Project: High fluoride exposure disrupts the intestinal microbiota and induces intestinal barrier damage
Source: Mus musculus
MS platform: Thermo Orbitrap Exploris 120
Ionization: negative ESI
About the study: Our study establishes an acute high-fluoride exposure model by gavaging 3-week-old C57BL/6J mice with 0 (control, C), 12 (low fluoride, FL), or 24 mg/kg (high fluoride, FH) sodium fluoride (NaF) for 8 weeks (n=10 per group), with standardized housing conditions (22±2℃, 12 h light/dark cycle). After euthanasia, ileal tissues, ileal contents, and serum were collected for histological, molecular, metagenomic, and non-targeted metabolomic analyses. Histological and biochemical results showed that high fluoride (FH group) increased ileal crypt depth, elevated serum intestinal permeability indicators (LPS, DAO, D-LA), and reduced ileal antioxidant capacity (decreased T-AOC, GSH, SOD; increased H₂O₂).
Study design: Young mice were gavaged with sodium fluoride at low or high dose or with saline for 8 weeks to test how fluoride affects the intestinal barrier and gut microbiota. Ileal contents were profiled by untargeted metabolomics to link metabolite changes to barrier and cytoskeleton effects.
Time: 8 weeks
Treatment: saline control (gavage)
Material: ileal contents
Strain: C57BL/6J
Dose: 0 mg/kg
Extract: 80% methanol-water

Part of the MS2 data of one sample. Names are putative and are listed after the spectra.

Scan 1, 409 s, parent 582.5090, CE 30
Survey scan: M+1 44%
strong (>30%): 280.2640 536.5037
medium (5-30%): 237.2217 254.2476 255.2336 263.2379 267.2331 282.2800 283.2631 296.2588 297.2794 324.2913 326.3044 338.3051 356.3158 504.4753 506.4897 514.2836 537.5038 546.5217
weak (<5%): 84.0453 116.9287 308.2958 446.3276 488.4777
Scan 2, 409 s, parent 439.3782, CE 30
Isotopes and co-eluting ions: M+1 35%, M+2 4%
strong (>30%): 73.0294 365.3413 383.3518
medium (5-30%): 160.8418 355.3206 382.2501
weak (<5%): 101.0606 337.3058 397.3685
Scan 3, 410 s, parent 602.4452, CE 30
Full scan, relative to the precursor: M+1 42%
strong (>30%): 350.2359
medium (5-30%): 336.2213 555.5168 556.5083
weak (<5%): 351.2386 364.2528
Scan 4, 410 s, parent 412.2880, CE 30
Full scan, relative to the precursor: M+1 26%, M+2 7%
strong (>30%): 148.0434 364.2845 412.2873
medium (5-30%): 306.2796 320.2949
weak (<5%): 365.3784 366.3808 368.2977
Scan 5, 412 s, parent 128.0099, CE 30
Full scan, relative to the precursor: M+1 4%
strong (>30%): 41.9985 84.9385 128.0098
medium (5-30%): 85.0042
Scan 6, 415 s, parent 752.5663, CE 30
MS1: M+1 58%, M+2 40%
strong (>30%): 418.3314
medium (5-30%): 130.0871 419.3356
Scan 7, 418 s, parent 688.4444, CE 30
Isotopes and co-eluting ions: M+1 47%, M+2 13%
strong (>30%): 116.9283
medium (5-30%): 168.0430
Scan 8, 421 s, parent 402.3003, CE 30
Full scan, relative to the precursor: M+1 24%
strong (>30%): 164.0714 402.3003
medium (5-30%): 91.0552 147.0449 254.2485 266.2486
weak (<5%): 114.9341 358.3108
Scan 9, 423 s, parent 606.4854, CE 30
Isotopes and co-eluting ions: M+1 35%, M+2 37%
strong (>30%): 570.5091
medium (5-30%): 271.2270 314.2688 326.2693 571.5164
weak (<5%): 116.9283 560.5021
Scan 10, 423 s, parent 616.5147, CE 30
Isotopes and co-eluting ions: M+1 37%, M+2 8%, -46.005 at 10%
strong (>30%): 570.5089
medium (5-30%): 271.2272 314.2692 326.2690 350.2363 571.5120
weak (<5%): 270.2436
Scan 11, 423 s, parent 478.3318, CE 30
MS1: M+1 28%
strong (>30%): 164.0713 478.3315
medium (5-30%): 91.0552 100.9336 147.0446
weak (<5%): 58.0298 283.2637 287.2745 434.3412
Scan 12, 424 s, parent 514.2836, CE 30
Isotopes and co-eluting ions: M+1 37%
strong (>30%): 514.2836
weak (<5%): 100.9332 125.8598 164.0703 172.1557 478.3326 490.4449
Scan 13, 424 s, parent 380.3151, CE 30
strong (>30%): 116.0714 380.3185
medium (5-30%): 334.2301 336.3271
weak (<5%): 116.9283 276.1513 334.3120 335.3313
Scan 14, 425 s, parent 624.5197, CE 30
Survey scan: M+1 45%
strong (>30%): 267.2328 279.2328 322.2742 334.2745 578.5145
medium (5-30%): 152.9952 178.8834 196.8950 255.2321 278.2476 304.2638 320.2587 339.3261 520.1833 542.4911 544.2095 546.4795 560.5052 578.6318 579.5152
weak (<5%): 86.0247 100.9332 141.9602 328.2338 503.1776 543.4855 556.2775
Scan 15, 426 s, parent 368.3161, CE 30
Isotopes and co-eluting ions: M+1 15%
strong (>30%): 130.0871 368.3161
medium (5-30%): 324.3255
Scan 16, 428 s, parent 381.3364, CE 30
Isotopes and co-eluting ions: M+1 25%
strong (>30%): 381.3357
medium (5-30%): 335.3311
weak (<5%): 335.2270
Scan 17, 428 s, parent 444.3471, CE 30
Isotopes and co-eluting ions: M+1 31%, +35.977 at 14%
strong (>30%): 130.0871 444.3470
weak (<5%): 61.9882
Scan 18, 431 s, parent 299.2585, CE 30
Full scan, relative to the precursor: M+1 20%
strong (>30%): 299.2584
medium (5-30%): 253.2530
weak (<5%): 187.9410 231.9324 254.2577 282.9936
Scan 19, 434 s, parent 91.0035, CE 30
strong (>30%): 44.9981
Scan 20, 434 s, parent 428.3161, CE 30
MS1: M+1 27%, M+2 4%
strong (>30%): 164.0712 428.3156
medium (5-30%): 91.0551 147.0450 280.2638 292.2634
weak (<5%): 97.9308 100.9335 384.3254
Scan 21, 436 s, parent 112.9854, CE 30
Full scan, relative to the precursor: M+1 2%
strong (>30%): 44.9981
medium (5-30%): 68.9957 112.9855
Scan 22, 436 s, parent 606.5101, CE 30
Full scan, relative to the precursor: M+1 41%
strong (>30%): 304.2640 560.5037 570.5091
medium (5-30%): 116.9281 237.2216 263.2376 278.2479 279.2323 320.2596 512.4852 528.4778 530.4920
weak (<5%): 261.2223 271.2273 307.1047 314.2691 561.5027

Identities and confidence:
1 (582.5090): Composition C35H68NO5-; not identified further.
Peak formulas, by exact mass: 536.5037 C34H66NO3- (loss of CH2O2) | 356.3158 C21H42NO3- | 338.3051 C21H40NO2- | 308.2958 C20H38NO- | 297.2794 C19H37O2- | 296.2588 C18H34NO2- | 283.2631 C18H35O2- | 282.2800 C18H36NO- | 280.2640 C18H34NO- | 267.2331 C17H31O2- | 263.2379 C18H31O- | 254.2476 C16H32NO- | 237.2217 C16H29O- | 84.0453 C4H6NO-
2 (439.3782): Composition C27H51O4-; not identified further. (p = 1.00).
Peak formulas, by exact mass: 397.3685 C25H49O3- (loss of C2H2O) | 383.3518 C24H47O3- (loss of C3H4O) | 365.3413 C24H45O2- (loss of C3H6O2) | 355.3206 C22H43O3- (loss of C5H8O) | 101.0606 C5H9O2- | 73.0294 C3H5O2-
3 (602.4452): Likely formula C33H65NO6S ([M-H]-, ion C33H64NO6S-).
Peak formulas, by exact mass: 364.2528 C18H38NO4S- | 350.2359 C17H36NO4S- | 336.2213 C16H34NO4S-
4 (412.2880): Composition C23H42NO3S-; not identified further.
Peak formulas, by exact mass: 412.2873 C23H42NO3S- (precursor) | 368.2977 C22H42NOS- (loss of CO2) | 364.2845 C22H38NO3- (loss of CH4S) | 320.2949 C21H38NO- (loss of C2H4O2S) | 306.2796 C20H36NO- (loss of C3H6O2S) | 148.0434 C5H10NO2S-
5 (128.0099): Composition C3H2N3O3-; not identified further.
Peak formulas, by exact mass: 128.0098 C3H2N3O3- (precursor) | 85.0042 C2HN2O2- (loss of HNCO) | 41.9985 CNO- (loss of C2H2N2O2)
6 (752.5663): No confident match or formula.
7 (688.4444): Unknown.
8 (402.3003): [M-H]- of C25H41NO3: Phe-C16:0, CCCCCCCCCCCCCCCC(=O)NC(Cc1ccccc1)C(=O)O, or an isomer much like it. (p = 0.95).
Structure candidates for C25H41NO3 [M-H]-, most likely first: Phe-C16:0, CCCCCCCCCCCCCCCC(=O)NC(Cc1ccccc1)C(=O)O: 95% | not listed: 5%
Peak formulas, by exact mass: 402.3003 C25H40NO3- (precursor) | 266.2486 C17H32NO- (loss of C8H8O2) | 254.2485 C16H32NO- (loss of C9H8O2) | 164.0714 C9H10NO2- | 147.0449 C9H7O2- | 91.0552 C7H7-
9 (606.4854): Likely formula C34H69NO5 ([M+Cl]-, ion C34H69ClNO5-). (p = 0.98).
Peak formulas, by exact mass: 570.5091 C34H68NO5- (loss of HCl) | 326.2693 C19H36NO3- | 314.2688 C18H36NO3- | 271.2270 C16H31O3-
10 (616.5147): Composition C35H70NO7-; not identified further.
Peak formulas, by exact mass: 570.5089 C34H68NO5- (loss of CH2O2) | 326.2690 C19H36NO3- | 314.2692 C18H36NO3- | 271.2272 C16H31O3-
11 (478.3318): Composition C31H44NO3-; not identified further. Likely class: Carboxylic acids and derivatives.
Peak formulas, by exact mass: 478.3315 C31H44NO3- (precursor) | 283.2637 C18H35O2- (loss of C13H9NO) | 164.0713 C9H10NO2- | 147.0446 C9H7O2- | 91.0552 C7H7- | 58.0298 C2H4NO-
12 (514.2836): No confident match or formula.
13 (380.3151): Composition C23H42NO3-; not identified further. (p = 0.97).
Peak formulas, by exact mass: 380.3185 C23H42NO3- (precursor) | 336.3271 C22H42NO- (loss of CO2) | 116.0714 C5H10NO2-
14 (624.5197): Composition C37H70NO6-; not identified further. (p = 0.99).
Peak formulas, by exact mass: 578.5145 C36H68NO4- (loss of CH2O2) | 560.5052 C36H66NO3- (loss of CH2O2 + H2O) | 339.3261 C22H43O2- | 334.2745 C21H36NO2- | 322.2742 C20H36NO2- | 320.2587 C20H34NO2- | 304.2638 C20H34NO- | 279.2328 C18H31O2- | 278.2476 C18H32NO- | 267.2328 C17H31O2- | 255.2321 C16H31O2-
15 (368.3161): Likely formula C22H43NO3 ([M-H]-, ion C22H42NO3-).
Structure candidates for C22H43NO3 [M-H]-, most likely first: Leu-C16:0, CCCCCCCCCCCCCCCC(=O)NC(CC(C)C)C(=O)O: 30% | N-Palmitoyl isoleucine, CCCCCCCCCCCCCCCC(=O)NC(C(=O)O)C(C)CC: 13% | 6-(hexadecanoylamino)hexanoic acid, CCCCCCCCCCCCCCCC(=O)NCCCCCC(=O)O: 4% | not listed: 53%
Peak formulas, by exact mass: 368.3161 C22H42NO3- (precursor) | 130.0871 C6H12NO2-
16 (381.3364): Composition C24H45O3-; not identified further. Likely class: Fatty Acyls. (p = 1.00).
Peak formulas, by exact mass: 381.3357 C24H45O3- (precursor) | 335.3311 C23H43O- (loss of CH2O2)
17 (444.3471): Composition C28H46NO3-; not identified further.
Peak formulas, by exact mass: 444.3470 C28H46NO3- (precursor) | 130.0871 C6H12NO2-
18 (299.2585): Composition C18H35O3-; not identified further.
Peak formulas, by exact mass: 299.2584 C18H35O3- (precursor) | 253.2530 C17H33O- (loss of CH2O2)
19 (91.0035): Composition C2H3O4-; not identified further. (p = 0.94).
Peak formulas, by exact mass: 44.9981 CHO2- (loss of CH2O2)
20 (428.3161): Composition C27H42NO3-; not identified further. (p = 1.00).
Peak formulas, by exact mass: 428.3156 C27H42NO3- (precursor) | 384.3254 C26H42NO- (loss of CO2) | 292.2634 C19H34NO- (loss of C8H8O2) | 280.2638 C18H34NO- (loss of C9H8O2) | 164.0712 C9H10NO2- | 147.0450 C9H7O2- | 91.0551 C7H7-
21 (112.9854): Composition C2H2NaO4-; not identified further. Another ion of the same compound would help confirm this.
Peak formulas, by exact mass: 112.9855 C2H2NaO4- (precursor) | 68.9957 CH2NaO2- (loss of CO2) | 44.9981 CHO2- (loss of CHNaO2)
22 (606.5101): Composition C37H68NO5-; not identified further. Likely class: Sphingolipids. (p = 1.00).
Peak formulas, by exact mass: 560.5037 C36H66NO3- (loss of CH2O2) | 530.4920 C35H64NO2- (loss of C2H4O3) | 528.4778 C35H62NO2- (loss of C2H6O3) | 320.2596 C20H34NO2- | 304.2640 C20H34NO- | 279.2323 C18H31O2- | 278.2479 C18H32NO- | 263.2376 C18H31O- | 261.2223 C18H29O- | 237.2216 C16H29O-
